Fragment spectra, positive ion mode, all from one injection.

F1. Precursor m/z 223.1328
- 50-100%: 163.1117 [C11H15O+ (C2H4O2 lost)], 223.1324 [C13H19O3+ (precursor)]
- 15-50%: 81.0705 [C6H9+], 85.0290 [C4H5O2+], 93.0704 [C7H9+], 95.0860 [C7H11+], 105.0702 [C8H9+], 107.0858 [C8H11+], 109.1014 [C8H13+], 119.0857 [C9H11+], 121.1014, 123.0806 [C8H11O+], 125.0963 [C8H13O+ (C5H6O2 lost)], 131.0856, 135.0805, 135.1168 [C10H15+ (C3H4O3 lost)], 145.1012, 149.0961, 159.1169 [C12H15+ (CH2O2 + H2O lost)], 177.1274 [C12H17O+ (CH2O2 lost)], 191.1066 [C12H15O2+ (CH4O lost)], 205.1224 [C13H17O2+ (H2O lost)]
Assignment: Composition C13H19O3+; not identified further. Estimated probability 1.00. It comes off at 494 s.

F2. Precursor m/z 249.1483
- 50-100%: 119.0858 [C9H11+], 189.1273 [C13H17O+ (C2H4O2 lost)], 249.1481 [C15H21O3+ (precursor)]
- 15-50%: 91.0548 [C7H7+], 105.0702 [C8H9+], 121.1014, 123.0806 [C8H11O+], 145.1012, 147.0804 [C10H11O+], 147.1168 [C11H15+], 161.0961 [C11H13O+ (C4H8O2 lost)], 161.1324 [C12H17+ (C3H4O3 lost)], 165.0910 [C10H13O2+ (C5H8O lost)], 171.1168 [C13H15+ (C2H6O3 lost)], 175.0755 [C11H11O2+ (C4H10O lost)], 175.1117 [C12H15O+ (C3H6O2 lost)], 185.1326 [C14H17+ (CH2O2 + H2O lost)], 189.0911 [C12H13O2+ (C3H8O lost)], 203.1431 [C14H19O+ (CH2O2 lost)], 213.1273 [C15H17O+ (2 H2O lost)], 217.1218 [C14H17O2+ (CH4O lost)], 231.1379 [C15H19O2+ (H2O lost)]
Assignment: Composition C15H21O3+; not identified further. Estimated probability 1.00. It comes off at 496 s.

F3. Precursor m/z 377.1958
- 50-100%: 173.0962 [C12H13O+], 238.2164, 285.1488 [C18H21O3+ (C3H8O3 lost)], 303.1591 [C18H23O4+ (C3H6O2 lost)], 345.1699 [C20H25O5+ (CH4O lost)], 377.1950 [C21H29O6+ (precursor)]
- 15-50%: 81.0705 [C6H9+], 93.0704 [C7H9+], 105.0702 [C8H9+], 107.0859 [C8H11+], 109.0652 [C7H9O+], 119.0858 [C9H11+], 149.0598 [C9H9O2+], 161.0961 [C11H13O+], 191.0703 [C11H11O3+], 219.1014 [C13H15O3+], 259.1329 [C16H19O3+], 261.1125 [C15H17O4+], 287.1279 [C17H19O4+ (C4H10O2 lost)], 299.1645 [C19H23O3+ (C2H6O3 lost)], 327.1587 [C20H23O4+ (CH6O2 lost)], 359.1850 [C21H27O5+ (H2O lost)]
Assignment: Composition C21H29O6+; not identified further. Estimated probability 1.00. It comes off at 497 s.

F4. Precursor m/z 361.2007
- 50-100%: 361.2003 [C21H29O5+ (precursor)]
- 15-50%: 81.0705 [C6H9+], 91.0548 [C7H7+], 93.0705 [C7H9+], 95.0497 [C6H7O+], 95.0861 [C7H11+], 105.0703 [C8H9+], 107.0859 [C8H11+], 109.0652 [C7H9O+], 119.0858 [C9H11+], 121.0650 [C8H9O+], 121.1014, 131.0857, 133.1013, 145.1012, 147.0806 [C10H11O+], 157.1012 [C12H13+], 269.1538 [C18H21O2+ (C3H8O3 lost)], 283.1693 [C19H23O2+ (C2H6O3 lost)], 311.1641 [C20H23O3+ (CH6O2 lost)], 329.1752 [C20H25O4+ (CH4O lost)], 343.1907 [C21H27O4+ (H2O lost)]
Assignment: Composition C21H29O5+; not identified further. Estimated probability 1.00. It comes off at 497 s.

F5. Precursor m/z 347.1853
- 50-100%: 329.1753 [C20H25O4+ (H2O lost)], 347.1850 [C20H27O5+ (precursor)]
- 15-50%: 81.0705 [C6H9+], 91.0547 [C7H7+], 93.0704 [C7H9+], 95.0497 [C6H7O+], 95.0861 [C7H11+], 105.0703 [C8H9+], 107.0859 [C8H11+], 109.0652 [C7H9O+], 109.1015 [C8H13+], 119.0858 [C9H11+], 131.0856, 133.1012, 135.0805, 145.1012, 157.1012 [C12H13+], 165.0549 [C9H9O3+], 203.1065 [C13H15O2+], 269.1542 [C18H21O2+ (C2H6O3 lost)], 301.1805 [C19H25O3+ (CH2O2 lost)], 311.1644 [C20H23O3+ (2 H2O lost)]
Assignment: Composition C20H27O5+; not identified further. Estimated probability 0.99. It comes off at 497 s.

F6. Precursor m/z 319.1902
- 50-100%: 107.0860 [C8H11+], 259.1334 [C16H19O3+ (C3H8O lost)], 301.1803 [C19H25O3+ (H2O lost)], 319.1903 [C19H27O4+ (precursor)]
- 15-50%: 81.0705 [C6H9+], 93.0704 [C7H9+], 95.0861 [C7H11+], 105.0703 [C8H9+], 109.0652 [C7H9O+], 119.0858 [C9H11+], 121.1014, 131.0857, 133.1013, 145.1012, 157.1012 [C12H13+], 171.1169 [C13H15+], 199.1118 [C14H15O+], 217.1221 [C14H17O2+], 241.1223 [C16H17O2+ (C3H10O2 lost)], 245.1169 [C15H17O3+ (C4H10O lost)], 287.1285, 301.1435
Assignment: Likely formula C19H26O4 ([M+H]+, ion C19H27O4+). Estimated probability 0.71. It comes off at 497 s.

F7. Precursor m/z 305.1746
- 50-100%: 305.1745 [C18H25O4+ (precursor)]
- 15-50%: 81.0705 [C6H9+], 93.0704 [C7H9+], 95.0860 [C7H11+], 105.0703 [C8H9+], 107.0859 [C8H11+], 109.0652 [C7H9O+], 119.0859 [C9H11+], 151.0754 [C9H11O2+], 157.1013 [C12H13+], 159.1170 [C12H15+], 163.0754, 171.1167 [C13H15+], 185.0961 [C13H13O+], 203.1067 [C13H15O2+], 213.0911, 227.1068 [C15H15O2+ (C3H10O2 lost)], 231.1016 [C14H15O3+ (C4H10O lost)], 245.1178 [C15H17O3+ (C3H8O lost)], 245.1540 [C16H21O2+ (C2H4O2 lost)], 269.1539 [C18H21O2+ (2 H2O lost)], 287.1647 [C18H23O3+ (H2O lost)]
Assignment: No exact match. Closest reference: parthenolide, C=C1C(=O)OC2C1CCC(C)=CCCC1(C)OC21 ([M+H]+ 249.1485), shifted by +56.0262 (+C3H4O). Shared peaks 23, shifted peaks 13. So [M+H]+ of C18H24O4. The link is tentative. It comes off at 498 s.

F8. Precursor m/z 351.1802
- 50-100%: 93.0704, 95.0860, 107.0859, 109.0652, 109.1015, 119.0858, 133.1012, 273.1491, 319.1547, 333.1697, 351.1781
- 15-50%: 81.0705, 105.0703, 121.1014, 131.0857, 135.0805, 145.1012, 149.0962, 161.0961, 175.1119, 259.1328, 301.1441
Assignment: Unknown. It comes off at 498 s.

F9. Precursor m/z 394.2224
- 50-100%: 287.1276, 345.1694 [C20H25O5+ (CH7NO lost)]
- 15-50%: 219.1015 [C13H15O3+], 259.1327 [C16H19O3+], 261.1120 [C15H17O4+], 285.1483 [C18H21O3+], 303.1588 [C18H23O4+ (C3H9NO2 lost)]
- 4-15%: 127.0754 [C7H11O2+], 191.0702 [C11H11O3+], 201.0908 [C13H13O2+], 205.1222 [C13H17O2+], 213.0909 [C14H13O2+], 231.1016 [C14H15O3+], 231.1371 [C15H19O2+], 233.1170 [C14H17O3+], 241.1221, 243.1378 [C16H19O2+], 245.1171 [C15H17O3+], 257.1534 [C17H21O2+], 267.1377 [C18H19O2+], 299.1636 [C19H23O3+ (C2H9NO3 lost)], 327.1587 [C20H23O4+ (CH9NO2 lost)]
Assignment: Likely formula C21H28O6 ([M+NH4]+, ion C21H32NO6+). Estimated probability 0.98. It comes off at 498 s.

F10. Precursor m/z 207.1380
- 50-100%: 207.1380 [C13H19O2+ (precursor)]
- 15-50%: 85.0290 [C4H5O2+]
- 4-15%: 81.0705 [C6H9+], 109.1015 [C8H13+ (C5H6O2 lost)], 119.0858 [C9H11+ (C4H8O2 lost)], 123.1170 [C9H15+ (C4H4O2 lost)], 147.0805 [C10H11O+ (C3H8O lost)], 147.1168 [C11H15+ (C2H4O2 lost)], 149.0961, 189.1274 [C13H17O+ (H2O lost)]
- 0-4%: 91.0547 [C7H7+], 93.0704 [C7H9+], 95.0860 [C7H11+], 105.0703 [C8H9+], 107.0859 [C8H11+], 121.1014, 133.1012, 151.0755 [C9H11O2+ (C4H8 lost)], 161.1324 [C12H17+ (CH2O2 lost)], 163.1117 [C11H15O+ (C2H4O lost)], 165.1274 [C11H17O+ (C2H2O lost)], 171.1168 [C13H15+ (2 H2O lost)]
Assignment: Composition C13H19O2+; not identified further. Estimated probability 0.99. It comes off at 499 s.

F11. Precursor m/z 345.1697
- 50-100%: 219.1016 [C13H15O3+], 259.1329 [C16H19O3+ (C4H6O2 lost)], 261.1122 [C15H17O4+ (C5H8O lost)], 287.1278 [C17H19O4+ (C3H6O lost)]
- 15-50%: 177.0548 [C10H9O3+], 205.1223 [C13H17O2+], 231.1016 [C14H15O3+], 231.1382 [C15H19O2+], 233.1171 [C14H17O3+], 243.1378 [C16H19O2+], 257.1535 [C17H21O2+ (C3H4O3 lost)], 267.1378 [C18H19O2+ (C2H6O3 lost)], 285.1485 [C18H21O3+ (C2H4O2 lost)], 303.1590 [C18H23O4+ (C2H2O lost)], 345.1693 [C20H25O5+ (precursor)]
- 4-15%: 173.0963 [C12H13O+], 191.0703 [C11H11O3+], 213.0912 [C14H13O2+], 217.1224 [C14H17O2+], 241.1223 [C16H17O2+], 245.1173 [C15H17O3+], 327.1595 [C20H23O4+ (H2O lost)]
Assignment: Composition C20H25O5+; not identified further. Estimated probability 1.00. It comes off at 499 s.

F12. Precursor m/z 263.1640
- 50-100%: 149.0961, 263.1640 [C16H23O3+ (precursor)]
- 15-50%: 95.0496 [C6H7O+], 119.0857 [C9H11+], 161.0960 [C11H13O+], 189.1273 [C13H17O+ (C3H6O2 lost)], 203.1066 [C13H15O2+ (C3H8O lost)], 203.1430 [C14H19O+ (C2H4O2 lost)], 231.1015, 245.1537 [C16H21O2+ (H2O lost)]
- 4-15%: 105.0702 [C8H9+], 107.0859 [C8H11+], 121.1014, 133.1012, 143.0856 [C11H11+], 147.0804 [C10H11O+], 157.1012 [C12H13+], 159.1169 [C12H15+], 175.1481 [C13H19+ (C3H4O3 lost)], 185.1324 [C14H17+ (C2H6O3 lost)], 189.0910 [C12H13O2+ (C4H10O lost)], 231.1372 [C15H19O2+ (CH4O lost)]
Assignment: Likely formula C16H22O3 ([M+H]+, ion C16H23O3+). Estimated probability 0.72. It comes off at 501 s.

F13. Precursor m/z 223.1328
- 50-100%: 163.1117 [C11H15O+ (C2H4O2 lost)], 191.1066 [C12H15O2+ (CH4O lost)]
- 15-50%: 107.0859 [C8H11+], 121.0650 [C8H9O+], 121.1014, 135.1169 [C10H15+ (C3H4O3 lost)], 145.1012, 149.0961, 223.1323 [C13H19O3+ (precursor)]
- 4-15%: 81.0705 [C6H9+], 85.0290 [C4H5O2+], 91.0547 [C7H7+], 93.0704 [C7H9+], 105.0702 [C8H9+], 109.1015 [C8H13+], 119.0858 [C9H11+], 131.0856, 135.0806, 159.1168 [C12H15+ (CH2O2 + H2O lost)], 177.1275 [C12H17O+ (CH2O2 lost)], 191.0705, 205.1223 [C13H17O2+ (H2O lost)]
Assignment: Composition C13H19O3+; not identified further. Estimated probability 1.00. It comes off at 502 s.

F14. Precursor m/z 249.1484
- 50-100%: 119.0858 [C9H11+], 189.1274 [C13H17O+ (C2H4O2 lost)], 217.1222 [C14H17O2+ (CH4O lost)], 249.1483 [C15H21O3+ (precursor)]
- 15-50%: 91.0548 [C7H7+], 105.0703 [C8H9+], 123.0807 [C8H11O+], 133.1013, 143.0856 [C11H11+], 145.1012, 147.0805 [C10H11O+], 157.1012 [C12H13+ (C3H8O3 lost)], 161.0961 [C11H13O+ (C4H8O2 lost)], 165.0911 [C10H13O2+ (C5H8O lost)], 171.1168 [C13H15+ (C2H6O3 lost)], 173.0962 [C12H13O+ (C3H8O2 lost)], 175.1118 [C12H15O+ (C3H6O2 lost)], 189.0912 [C12H13O2+ (C3H8O lost)], 199.1118 [C14H15O+ (CH6O2 lost)], 203.1431 [C14H19O+ (CH2O2 lost)], 217.0865, 231.1379 [C15H19O2+ (H2O lost)]
Assignment: Composition C15H21O3+; not identified further. Estimated probability 1.00. It comes off at 502 s.

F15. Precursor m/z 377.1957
- 50-100%: 287.1277 [C17H19O4+ (C4H10O2 lost)], 303.1589 [C18H23O4+ (C3H6O2 lost)], 345.1695 [C20H25O5+ (CH4O lost)]
- 15-50%: 173.0961 [C12H13O+], 219.1015 [C13H15O3+], 231.1016 [C14H15O3+], 233.1171 [C14H17O3+], 259.1327 [C16H19O3+], 261.1121 [C15H17O4+], 285.1483 [C18H21O3+ (C3H8O3 lost)]
- 4-15%: 191.0703 [C11H11O3+], 201.0909 [C13H13O2+], 205.1223 [C13H17O2+], 231.1373 [C15H19O2+], 241.1223 [C16H17O2+], 243.1381 [C16H19O2+], 245.1168 [C15H17O3+], 257.1534 [C17H21O2+], 267.1378 [C18H19O2+], 299.1638 [C19H23O3+ (C2H6O3 lost)], 327.1589 [C20H23O4+ (CH6O2 lost)], 377.1946 [C21H29O6+ (precursor)]
Assignment: Composition C21H29O6+; not identified further. Estimated probability 1.00. It comes off at 503 s.

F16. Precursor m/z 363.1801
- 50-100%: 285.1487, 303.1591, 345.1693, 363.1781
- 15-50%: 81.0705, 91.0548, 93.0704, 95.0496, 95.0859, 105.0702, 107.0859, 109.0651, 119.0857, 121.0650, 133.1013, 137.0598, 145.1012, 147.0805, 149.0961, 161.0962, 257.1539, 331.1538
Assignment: Unknown. It comes off at 503 s.

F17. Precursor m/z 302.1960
- 50-100%: 100.1125 [C6H14N+], 160.1333 [C8H18NO2+]
- 15-50%: 111.0443 [C6H7O2+], 115.0756 [C6H11O2+], 242.1753 [C13H24NO3+ (C2H4O2 lost)], 270.1700 [C14H24NO4+ (CH4O lost)]
- 4-15%: 83.0498 [C5H7O+], 97.0652 [C6H9O+], 97.1016 [C7H13+], 101.0601 [C5H9O2+], 107.0859 [C8H11+], 109.1015 [C8H13+], 129.0548 [C6H9O3+], 143.0703 [C7H11O3+], 147.1168 [C11H15+], 161.0809 [C7H13O4+], 189.1272 [C13H17O+], 207.1380 [C13H19O2+ (C2H9NO3 lost)], 225.1484 [C13H21O3+ (C2H7NO2 lost)], 235.1334 [C14H19O3+ (CH9NO2 lost)], 253.1436 [C14H21O4+ (CH7NO lost)], 284.1670
Assignment: Composition C15H28NO5+; not identified further. Estimated probability 1.00. It comes off at 503 s.

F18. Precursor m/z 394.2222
- 50-100%: 287.1276, 345.1694 [C20H25O5+ (CH7NO lost)]
- 15-50%: 219.1015 [C13H15O3+], 259.1328 [C16H19O3+], 261.1120 [C15H17O4+], 285.1483 [C18H21O3+], 303.1589 [C18H23O4+ (C3H9NO2 lost)]
- 4-15%: 127.0754 [C7H11O2+], 191.0703 [C11H11O3+], 205.1222 [C13H17O2+], 213.0910 [C14H13O2+], 231.1016 [C14H15O3+], 231.1372 [C15H19O2+], 233.1170 [C14H17O3+], 241.1221, 243.1378 [C16H19O2+], 245.1170 [C15H17O3+], 257.1534 [C17H21O2+], 267.1377 [C18H19O2+], 299.1636 [C19H23O3+ (C2H9NO3 lost)], 327.1588 [C20H23O4+ (CH9NO2 lost)]
- 0-4%: 177.0547
Assignment: Likely formula C21H28O6 ([M+NH4]+, ion C21H32NO6+). Estimated probability 0.98. It comes off at 504 s.

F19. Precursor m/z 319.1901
- 50-100%: 81.0705 [C6H9+], 105.0702 [C8H9+], 107.0859 [C8H11+], 301.1802 [C19H25O3+ (H2O lost)], 319.1900 [C19H27O4+ (precursor)]
- 15-50%: 79.0549 [C6H7+], 91.0547 [C7H7+], 93.0704 [C7H9+], 95.0860 [C7H11+], 109.0652 [C7H9O+], 119.0857 [C9H11+], 131.0857, 133.1012, 135.0805, 143.0857 [C11H11+], 145.1012, 149.0961, 151.0754 [C9H11O2+], 157.1012 [C12H13+], 171.1168 [C13H15+], 241.1222 [C16H17O2+ (C3H10O2 lost)], 259.1335 [C16H19O3+ (C3H8O lost)]
Assignment: Composition C19H27O4+; not identified further. Estimated probability 1.00. It comes off at 505 s.

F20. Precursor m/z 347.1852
- 50-100%: 149.0597 [C9H9O2+], 191.0703 [C11H11O3+], 219.0652 [C12H11O4+], 273.1122 [C16H17O4+ (C4H10O lost)], 329.1747 [C20H25O4+ (H2O lost)], 347.1850 [C20H27O5+ (precursor)]
- 15-50%: 93.0703 [C7H9+], 105.0703 [C8H9+], 107.0859 [C8H11+], 109.1015 [C8H13+], 119.0857 [C9H11+], 135.0805, 138.1040, 145.1012, 155.0702 [C8H11O3+], 163.0754 [C10H11O2+], 187.0965 [C9H15O4+], 227.1068 [C15H15O2+], 231.1017 [C14H15O3+], 255.1017, 287.1642 [C18H23O3+ (C2H4O2 lost)], 311.1644 [C20H23O3+ (2 H2O lost)]
Assignment: Composition C20H27O5+; not identified further. Estimated probability 0.99. It comes off at 505 s.

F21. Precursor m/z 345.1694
- 50-100%: 219.1014 [C13H15O3+], 259.1327 [C16H19O3+ (C4H6O2 lost)], 261.1123 [C15H17O4+ (C5H8O lost)], 285.1482 [C18H21O3+ (C2H4O2 lost)], 287.1277 [C17H19O4+ (C3H6O lost)], 303.1589 [C18H23O4+ (C2H2O lost)], 345.1687 [C20H25O5+ (precursor)]
- 15-50%: 81.0705 [C6H9+], 93.0703 [C7H9+], 107.0859 [C8H11+], 119.0858 [C9H11+], 135.0804, 173.0962 [C12H13O+], 205.1219 [C13H17O2+], 231.1015 [C14H15O3+], 231.1376 [C15H19O2+], 233.1168 [C14H17O3+], 243.1379 [C16H19O2+], 257.1538 [C17H21O2+ (C3H4O3 lost)], 267.1380 [C18H19O2+ (C2H6O3 lost)], 299.1640 [C19H23O3+ (CH2O2 lost)], 327.1589 [C20H23O4+ (H2O lost)]
Assignment: Composition C20H25O5+; not identified further. Estimated probability 1.00. It comes off at 505 s.

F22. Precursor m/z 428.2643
- 50-100%: 181.1223 [C11H17O2+]
- 15-50%: 125.0598 [C7H9O2+], 163.1117 [C11H15O+], 165.0910 [C10H13O2+], 197.1169 [C11H17O3+], 329.1744 [C20H25O4+ (C2H13NO3 lost)], 361.2011 [C21H29O5+ (CH9NO2 lost)]
- 4-15%: 83.0497 [C5H7O+], 93.0704 [C7H9+], 95.0496 [C6H7O+], 95.0860 [C7H11+], 107.0860 [C8H11+], 109.0651 [C7H9O+], 115.0756 [C6H11O2+], 121.1014, 123.0806 [C8H11O+], 133.1011, 143.0702 [C7H11O3+], 145.1011, 311.1639 [C20H23O3+], 347.1848 [C20H27O5+ (C2H11NO2 lost)], 379.2116 [C21H31O6+ (CH7NO lost)]
Assignment: Likely formula C22H34O7 ([M+NH4]+, ion C22H38NO7+). Estimated probability 0.97. It comes off at 506 s.

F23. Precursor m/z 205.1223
- 50-100%: 205.1223 [C13H17O2+ (precursor)]
- 15-50%: 131.0856, 145.1012
- 4-15%: 85.0290 [C4H5O2+], 91.0548 [C7H7+], 105.0703 [C8H9+], 107.0860 [C8H11+ (C5H6O2 lost)], 117.0701 [C9H9+ (C4H8O2 lost)], 119.0858 [C9H11+ (C4H6O2 lost)], 121.0651 [C8H9O+ (C5H8O lost)], 121.1014, 149.0597 [C9H9O2+ (C4H8 lost)], 159.0805 [C11H11O+ (C2H6O lost)], 159.1168 [C12H15+ (CH2O2 lost)], 161.0961 [C11H13O+ (C2H4O lost)], 163.0753 [C10H11O2+ (C3H6 lost)], 163.1117 [C11H15O+ (C2H2O lost)], 173.0961 [C12H13O+ (CH4O lost)], 177.1273 [C12H17O+ (CO lost)], 187.1118 [C13H15O+ (H2O lost)]
- 0-4%: 133.1012, 147.0804 [C10H11O+ (C3H6O lost)]
Assignment: Composition C13H17O2+; not identified further. Estimated probability 1.00. It comes off at 507 s.

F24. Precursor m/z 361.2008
- 50-100%: 361.2005 [C21H29O5+ (precursor)]
- 15-50%: 81.0705 [C6H9+], 91.0547 [C7H7+], 93.0704 [C7H9+], 95.0860 [C7H11+], 105.0703 [C8H9+], 107.0859 [C8H11+], 109.0652 [C7H9O+], 119.0858 [C9H11+], 121.0651 [C8H9O+], 121.1014, 131.0857, 133.1013, 135.0805, 145.1012, 157.1012 [C12H13+], 161.0959 [C11H13O+], 269.1541 [C18H21O2+ (C3H8O3 lost)], 283.1696 [C19H23O2+ (C2H6O3 lost)], 311.1647 [C20H23O3+ (CH6O2 lost)], 329.1754 [C20H25O4+ (CH4O lost)], 343.1908 [C21H27O4+ (H2O lost)]
Assignment: Composition C21H29O5+; not identified further. Estimated probability 1.00. It comes off at 507 s.

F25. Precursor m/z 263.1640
- 50-100%: 263.1643 [C16H23O3+ (precursor)]
- 15-50%: 119.0858 [C9H11+], 147.0805 [C10H11O+], 149.0961, 161.0961 [C11H13O+], 189.1274 [C13H17O+ (C3H6O2 lost)], 203.1430 [C14H19O+ (C2H4O2 lost)], 245.1538 [C16H21O2+ (H2O lost)]
- 4-15%: 105.0702 [C8H9+], 107.0859 [C8H11+], 133.1013, 135.0805, 143.0856 [C11H11+], 147.1168 [C11H15+], 157.1012 [C12H13+], 159.1169 [C12H15+], 171.1167 [C13H15+ (C3H8O3 lost)], 185.1324 [C14H17+ (C2H6O3 lost)], 189.0912 [C12H13O2+ (C4H10O lost)], 203.1066 [C13H15O2+ (C3H8O lost)], 207.1017, 231.1017
Assignment: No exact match. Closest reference: Damsin, C=C1C(=O)OC2C1CCC(C)C1CCC(=O)C12C ([M+H]+ 249.1485), shifted by +14.0157 (+CH2). (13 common, 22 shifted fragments) Ion C16H23O3+, neutral C16H22O3. The formula is firmer than the structure. It comes off at 508 s.

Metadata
Source given for the study: environmental samples
Instrument: Q Exactive
Material: seawater dissolved organic matter
Method: IODA acquisition, positive mode
Data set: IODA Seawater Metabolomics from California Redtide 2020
